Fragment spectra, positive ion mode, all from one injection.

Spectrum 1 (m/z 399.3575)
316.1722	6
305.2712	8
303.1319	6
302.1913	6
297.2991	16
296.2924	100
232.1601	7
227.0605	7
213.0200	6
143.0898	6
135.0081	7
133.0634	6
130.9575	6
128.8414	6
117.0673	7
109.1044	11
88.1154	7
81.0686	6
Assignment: Likely formula C23H46N2O3 ([M+H]+, ion C23H47N2O3+). Eluted at 6.7 min.
Ranked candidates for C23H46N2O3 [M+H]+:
- 0.49 pendecamaine, CCCCCCCCCCCCCCCC(=O)NCCC[N+](C)(C)CC(=O)[O-]
- 0.51 other
Assigned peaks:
- m/z 81.0686 C6H9+
- m/z 133.0634 C9H9O+
- m/z 296.2924 C19H38NO+

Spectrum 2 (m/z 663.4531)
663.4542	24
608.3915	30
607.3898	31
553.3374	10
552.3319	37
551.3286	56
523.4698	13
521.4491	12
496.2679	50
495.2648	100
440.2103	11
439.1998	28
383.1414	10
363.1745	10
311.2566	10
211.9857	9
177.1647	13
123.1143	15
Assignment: Formula C42H63O4P, ion [M+H]+. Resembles Tris(2,4-di-tert-butylphenyl)phosphate (CC(C)(C)c1ccc(OP(=O)(Oc2ccc(C(C)(C)C)cc2C(C)(C)C)Oc2ccc(C(C)(C)C)cc2C(C)(C)C)c(C(C)(C)C)c1) but not peak for peak; possibly an isomer. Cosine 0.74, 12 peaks. Eluted at 9.4 min.
Assigned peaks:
- m/z 383.1414 C22H24O4P+
- m/z 439.1998 C26H32O4P+
- m/z 495.2648 C30H40O4P+
- m/z 551.3286 C34H48O4P+
- m/z 607.3898 C38H56O4P+ (C4H8 lost)
- m/z 663.4542 precursor

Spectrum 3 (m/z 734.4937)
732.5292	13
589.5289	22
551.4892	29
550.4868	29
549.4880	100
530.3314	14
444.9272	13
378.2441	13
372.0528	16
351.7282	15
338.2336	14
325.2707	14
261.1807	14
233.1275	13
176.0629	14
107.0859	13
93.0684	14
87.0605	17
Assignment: phosphatidylserine; PS 32:1; C38H72NO10P; [M+H]+. Eluted at 10.4 min.
Assigned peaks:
- m/z 93.0684 C7H9+
- m/z 107.0859 C8H11+
- m/z 233.1275 C11H22O3P+
- m/z 325.2707 C20H37O3+
- m/z 338.2336 C19H32NO4+
- m/z 378.2441 C25H32NO2+
- m/z 549.4880 C35H65O4+

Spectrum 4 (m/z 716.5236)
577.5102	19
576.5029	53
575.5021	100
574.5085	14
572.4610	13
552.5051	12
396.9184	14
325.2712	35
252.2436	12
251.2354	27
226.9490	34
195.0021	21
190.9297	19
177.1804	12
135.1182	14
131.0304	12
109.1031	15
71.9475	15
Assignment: phosphatidylethanolamine; PE 34:2; C39H74NO8P; [M+H]+. Eluted at 13.2 min.
Assigned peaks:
- m/z 251.2354 C17H31O+
- m/z 325.2712 C20H37O3+
- m/z 575.5021 C37H67O4+

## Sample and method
Organism listed for the study: Homo sapiens
MS platform: maXis
Preparation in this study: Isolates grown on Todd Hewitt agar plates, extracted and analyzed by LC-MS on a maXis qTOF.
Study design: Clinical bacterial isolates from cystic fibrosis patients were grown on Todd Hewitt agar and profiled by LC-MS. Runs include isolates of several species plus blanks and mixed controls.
Run details: material: clinical isolate from cystic fibrosis patient; medium: Todd Hewitt agar
Title: CF Strains Todd Hewitt Agar
Tags: Cystic fibrosis, bacterial isolates
Accession: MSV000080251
